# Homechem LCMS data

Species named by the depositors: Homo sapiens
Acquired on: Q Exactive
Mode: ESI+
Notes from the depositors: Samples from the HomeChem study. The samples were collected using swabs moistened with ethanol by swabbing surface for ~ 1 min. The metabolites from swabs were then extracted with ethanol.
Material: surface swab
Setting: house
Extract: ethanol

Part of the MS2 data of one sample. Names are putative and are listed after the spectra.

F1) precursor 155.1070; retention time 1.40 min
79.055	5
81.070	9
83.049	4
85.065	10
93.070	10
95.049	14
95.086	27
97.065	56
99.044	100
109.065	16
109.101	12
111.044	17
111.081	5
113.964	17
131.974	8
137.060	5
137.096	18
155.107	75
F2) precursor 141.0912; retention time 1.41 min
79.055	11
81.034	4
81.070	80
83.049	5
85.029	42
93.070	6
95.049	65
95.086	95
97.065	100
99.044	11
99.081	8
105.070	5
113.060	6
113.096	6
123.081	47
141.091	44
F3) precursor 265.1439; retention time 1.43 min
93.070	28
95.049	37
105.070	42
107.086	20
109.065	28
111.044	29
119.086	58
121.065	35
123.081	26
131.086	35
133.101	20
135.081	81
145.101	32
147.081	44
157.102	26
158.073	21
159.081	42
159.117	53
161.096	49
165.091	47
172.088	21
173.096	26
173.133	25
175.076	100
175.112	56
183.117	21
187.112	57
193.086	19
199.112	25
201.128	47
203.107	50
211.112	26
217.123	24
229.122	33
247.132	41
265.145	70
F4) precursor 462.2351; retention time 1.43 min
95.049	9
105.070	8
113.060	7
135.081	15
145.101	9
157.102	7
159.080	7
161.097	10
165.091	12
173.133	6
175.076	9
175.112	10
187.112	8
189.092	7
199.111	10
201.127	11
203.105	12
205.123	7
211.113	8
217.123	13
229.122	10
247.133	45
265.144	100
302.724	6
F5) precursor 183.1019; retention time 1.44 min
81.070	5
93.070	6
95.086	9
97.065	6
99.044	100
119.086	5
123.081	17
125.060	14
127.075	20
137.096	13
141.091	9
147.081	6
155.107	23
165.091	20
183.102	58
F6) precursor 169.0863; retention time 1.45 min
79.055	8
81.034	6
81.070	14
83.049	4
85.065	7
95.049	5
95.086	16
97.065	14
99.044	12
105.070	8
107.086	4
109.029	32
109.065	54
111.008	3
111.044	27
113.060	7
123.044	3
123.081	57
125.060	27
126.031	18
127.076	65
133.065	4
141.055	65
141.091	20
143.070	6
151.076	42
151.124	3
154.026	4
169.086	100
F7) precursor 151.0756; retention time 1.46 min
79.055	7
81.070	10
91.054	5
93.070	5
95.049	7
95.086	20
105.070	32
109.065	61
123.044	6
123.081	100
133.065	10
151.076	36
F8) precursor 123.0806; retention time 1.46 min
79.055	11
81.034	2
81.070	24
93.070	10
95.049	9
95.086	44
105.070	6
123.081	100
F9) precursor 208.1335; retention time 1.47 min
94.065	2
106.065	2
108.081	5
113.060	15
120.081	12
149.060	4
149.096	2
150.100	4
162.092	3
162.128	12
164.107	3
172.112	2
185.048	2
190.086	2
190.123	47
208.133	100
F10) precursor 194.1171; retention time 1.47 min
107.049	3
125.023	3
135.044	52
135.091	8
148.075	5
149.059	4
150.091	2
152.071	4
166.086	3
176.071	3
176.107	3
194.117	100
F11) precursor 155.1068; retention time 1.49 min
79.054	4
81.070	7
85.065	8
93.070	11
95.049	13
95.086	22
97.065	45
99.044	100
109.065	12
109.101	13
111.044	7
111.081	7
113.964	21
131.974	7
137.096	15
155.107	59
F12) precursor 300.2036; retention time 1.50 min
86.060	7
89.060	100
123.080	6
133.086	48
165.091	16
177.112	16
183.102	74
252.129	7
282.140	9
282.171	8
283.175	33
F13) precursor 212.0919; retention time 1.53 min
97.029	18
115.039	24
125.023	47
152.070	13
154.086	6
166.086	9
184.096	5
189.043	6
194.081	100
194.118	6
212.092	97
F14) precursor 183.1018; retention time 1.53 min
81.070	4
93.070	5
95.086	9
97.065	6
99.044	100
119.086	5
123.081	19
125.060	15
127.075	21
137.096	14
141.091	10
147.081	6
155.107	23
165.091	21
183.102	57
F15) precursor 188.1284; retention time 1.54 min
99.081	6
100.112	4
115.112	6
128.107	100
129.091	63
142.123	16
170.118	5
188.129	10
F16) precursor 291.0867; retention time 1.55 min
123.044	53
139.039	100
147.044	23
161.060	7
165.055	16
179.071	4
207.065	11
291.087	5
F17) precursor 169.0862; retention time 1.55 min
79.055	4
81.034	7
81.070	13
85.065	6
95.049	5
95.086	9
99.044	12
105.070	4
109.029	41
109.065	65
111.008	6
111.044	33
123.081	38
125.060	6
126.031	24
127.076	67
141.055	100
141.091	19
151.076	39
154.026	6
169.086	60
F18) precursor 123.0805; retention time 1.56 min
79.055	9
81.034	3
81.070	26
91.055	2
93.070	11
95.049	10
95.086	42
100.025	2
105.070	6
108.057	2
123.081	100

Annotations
F1 (155.1070): The ion is C9H15O2+.
Assigned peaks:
- 79.055: C6H7+
- 81.070: C6H9+
- 83.049: C5H7O+
- 85.065: C5H9O+
- 93.070: C7H9+
- 95.049: C6H7O+
- 95.086: C7H11+
- 97.065: C6H9O+
- 99.044: C5H7O2+
- 109.065: C7H9O+
- 109.101: C8H13+
- 111.044: C6H7O2+
- 111.081: C7H11O+
- 137.096: C9H13O+
- 155.107: precursor
F2 (141.0912): The ion is C8H13O2+.
Assigned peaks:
- 79.055: C6H7+
- 81.034: C5H5O+
- 81.070: C6H9+
- 83.049: C5H7O+
- 85.029: C4H5O2+
- 93.070: C7H9+
- 95.049: C6H7O+
- 95.086: C7H11+
- 97.065: C6H9O+
- 99.044: C5H7O2+
- 99.081: C6H11O+
- 105.070: C8H9+
- 113.060: C6H9O2+
- 113.096: C7H13O+
- 141.091: precursor
F3 (265.1439): The ion is C15H21O4+.
Assigned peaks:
- 93.070: C7H9+
- 95.049: C6H7O+
- 105.070: C8H9+
- 107.086: C8H11+
- 109.065: C7H9O+
- 111.044: C6H7O2+
- 119.086: C9H11+
- 121.065: C8H9O+
- 131.086: C10H11+
- 133.101: C10H13+
- 145.101: C11H13+
- 147.081: C10H11O+
- 157.102: C12H13+
- 158.073: C11H10O+•
- 159.081: C11H11O+
- 159.117: C12H15+
- 161.096: C11H13O+
- 165.091: C10H13O2+
- 172.088: C12H12O+•
- 173.096: C12H13O+
- 173.133: C13H17+
- 175.076: C11H11O2+
- 175.112: C12H15O+
- 183.117: C14H15+
- 187.112: C13H15O+
- 193.086: C11H13O3+
- 199.112: C14H15O+
- 201.128: C14H17O+
- 203.107: C13H15O2+
- 211.112: C15H15O+
- 217.123: C14H17O2+
- 229.122: C15H17O2+
- 247.132: C15H19O3+
- 265.145: precursor
F4 (462.2351): C21H36NO10+; most likely C21H32O10 as [M+NH4]+. No structure assigned. Confidence 0.96.
Chance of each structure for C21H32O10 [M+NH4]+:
- dihydrophaseic acid 4-O-glucoside, CC(C=CC1(O)C2(C)COC1(C)CC(OC1OC(CO)C(O)C(O)C1O)C2)=CC(=O)O 27%
- CC1C2(OC3OC(CO)C(O)C(O)C3O)CC34CC(=O)OC3(CC(O)C4C)C1(C)CO2 5%
- something else 68%
Assigned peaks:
- 95.049: C6H7O+
- 105.070: C8H9+
- 113.060: C6H9O2+
- 145.101: C11H13+
- 157.102: C12H13+
- 159.080: C11H11O+
- 161.097: C11H13O+
- 165.091: C10H13O2+
- 173.133: C13H17+
- 175.076: C11H11O2+
- 175.112: C12H15O+
- 187.112: C13H15O+
- 189.092: C12H13O2+
- 201.127: C14H17O+
- 205.123: C13H17O2+
- 211.113: C15H15O+
- 217.123: C14H17O2+
- 229.122: C15H17O2+
- 247.133: C15H19O3+
- 265.144: C15H21O4+
F5 (183.1019): The ion is C10H15O3+.
Assigned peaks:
- 81.070: C6H9+
- 93.070: C7H9+
- 95.086: C7H11+
- 97.065: C6H9O+
- 99.044: C5H7O2+
- 119.086: C9H11+
- 125.060: C7H9O2+
- 127.075: C7H11O2+
- 137.096: C9H13O+
- 141.091: C8H13O2+
- 147.081: C10H11O+
- 155.107: C9H15O2+
- 165.091: C10H13O2+
- 183.102: precursor
F6 (169.0863): The ion is C9H13O3+. Confidence 1.00.
Assigned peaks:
- 79.055: C6H7+
- 81.034: C5H5O+
- 81.070: C6H9+
- 83.049: C5H7O+
- 85.065: C5H9O+
- 95.049: C6H7O+
- 95.086: C7H11+
- 97.065: C6H9O+
- 99.044: C5H7O2+
- 105.070: C8H9+
- 107.086: C8H11+
- 109.029: C6H5O2+
- 109.065: C7H9O+
- 111.008: C5H3O3+
- 111.044: C6H7O2+
- 113.060: C6H9O2+
- 123.044: C7H7O2+
- 125.060: C7H9O2+
- 126.031: C6H6O3+•
- 127.076: C7H11O2+
- 133.065: C9H9O+
- 141.055: C7H9O3+
- 141.091: C8H13O2+
- 143.070: C7H11O3+
- 151.076: C9H11O2+
- 169.086: precursor
F7 (151.0756): The ion is C9H11O2+.
Assigned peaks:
- 79.055: C6H7+
- 81.070: C6H9+
- 91.054: C7H7+
- 93.070: C7H9+
- 95.049: C6H7O+
- 95.086: C7H11+
- 105.070: C8H9+
- 109.065: C7H9O+
- 123.044: C7H7O2+
- 133.065: C9H9O+
- 151.076: precursor
F8 (123.0806): The ion is C8H11O+.
Assigned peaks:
- 79.055: C6H7+
- 81.034: C5H5O+
- 81.070: C6H9+
- 93.070: C7H9+
- 95.049: C6H7O+
- 95.086: C7H11+
- 105.070: C8H9+
F9 (208.1335): The ion is C12H18NO2+.
Assigned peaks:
- 94.065: C6H8N+
- 106.065: C7H8N+
- 108.081: C7H10N+
- 113.060: C6H9O2+
- 120.081: C8H10N+
- 149.060: C9H9O2+
- 149.096: C10H13O+
- 162.092: C10H12NO+
- 162.128: C11H16N+
- 164.107: C10H14NO+
- 172.112: C12H14N+
- 190.123: C12H16NO+
- 208.133: precursor
F10 (194.1171): The ion is C11H16NO2+. Confidence 1.00.
Assigned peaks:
- 107.049: C7H7O+
- 135.044: C8H7O2+
- 149.059: C9H9O2+
- 150.091: C9H12NO+
- 152.071: C8H10NO2+
- 166.086: C9H12NO2+
- 176.107: C11H14NO+
- 194.117: precursor
F11 (155.1068): The ion is C9H15O2+.
Assigned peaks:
- 79.054: C6H7+
- 81.070: C6H9+
- 85.065: C5H9O+
- 93.070: C7H9+
- 95.049: C6H7O+
- 95.086: C7H11+
- 97.065: C6H9O+
- 99.044: C5H7O2+
- 109.065: C7H9O+
- 109.101: C8H13+
- 111.044: C6H7O2+
- 111.081: C7H11O+
- 137.096: C9H13O+
- 155.107: precursor
F12 (300.2036): Hexaethylene glycol, OCCOCCOCCOCCOCCOCCO; C12H26O7, [M+NH4]+. No standard was run. Confidence 0.91.
Chance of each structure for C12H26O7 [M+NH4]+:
- Hexaethylene glycol, OCCOCCOCCOCCOCCOCCO 91%
- something else 9%
Assigned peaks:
- 89.060: C4H9O2+ from *CCOCCO
- 133.086: C6H13O3+ from *CCOCCOCCO
- 165.091: C10H13O2+
- 183.102: C10H15O3+
- 283.175: C12H27O7+
F13 (212.0919): The ion is C10H14NO4+. Confidence 1.00.
Assigned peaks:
- 97.029: C5H5O2+
- 115.039: C5H7O3+
- 125.023: C6H5O3+
- 152.070: C8H10NO2+
- 154.086: C8H12NO2+
- 166.086: C9H12NO2+
- 184.096: C9H14NO3+
- 194.081: C10H12NO3+
- 212.092: precursor
F14 (183.1018): The ion is C10H15O3+.
Assigned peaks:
- 81.070: C6H9+
- 93.070: C7H9+
- 95.086: C7H11+
- 97.065: C6H9O+
- 99.044: C5H7O2+
- 119.086: C9H11+
- 125.060: C7H9O2+
- 127.075: C7H11O2+
- 137.096: C9H13O+
- 141.091: C8H13O2+
- 147.081: C10H11O+
- 155.107: C9H15O2+
- 165.091: C10H13O2+
- 183.102: precursor
F15 (188.1284): C9H18NO3+; most likely C9H17NO3 as [M+H]+. No structure assigned. Confidence 0.85.
Chance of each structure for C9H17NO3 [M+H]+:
- 2-amino-4-oxononanoic acid, CCCCCC(=O)CC(N)C(=O)O 52%
- something else 48%
Assigned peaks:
- 99.081: C6H11O+
- 100.112: C6H14N+
- 115.112: C7H15O+
- 128.107: C7H14NO+
- 129.091: C7H13O2+
- 142.123: C8H16NO+
- 170.118: C9H16NO2+
- 188.129: precursor
F16 (291.0867): epicatechin, C15H14O6, [M+H]+, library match (level 2). SMILES Oc1cc(O)c2c(c1)OC(c1ccc(O)c(O)c1)C(O)C2 Could also be 3`,4,4`,5,7-Pentahydroxyflavan (Oc1cc(O)c2c(c1)OC(c1ccc(O)c(O)c1)CC2O).
Assigned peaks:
- 123.044: C7H7O2+
- 139.039: C7H7O3+
- 147.044: C9H7O2+
- 161.060: C10H9O2+
- 165.055: C9H9O3+
- 179.071: C10H11O3+
- 207.065: C11H11O4+
- 291.087: precursor
F17 (169.0862): The ion is C9H13O3+. Confidence 1.00.
Assigned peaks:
- 79.055: C6H7+
- 81.034: C5H5O+
- 81.070: C6H9+
- 85.065: C5H9O+
- 95.049: C6H7O+
- 95.086: C7H11+
- 99.044: C5H7O2+
- 105.070: C8H9+
- 109.029: C6H5O2+
- 109.065: C7H9O+
- 111.008: C5H3O3+
- 111.044: C6H7O2+
- 125.060: C7H9O2+
- 126.031: C6H6O3+•
- 127.076: C7H11O2+
- 141.055: C7H9O3+
- 141.091: C8H13O2+
- 151.076: C9H11O2+
- 169.086: precursor
F18 (123.0805): The ion is C8H11O+. Confidence 1.00.
Assigned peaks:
- 79.055: C6H7+
- 81.034: C5H5O+
- 81.070: C6H9+
- 91.055: C7H7+
- 93.070: C7H9+
- 95.049: C6H7O+
- 95.086: C7H11+
- 105.070: C8H9+
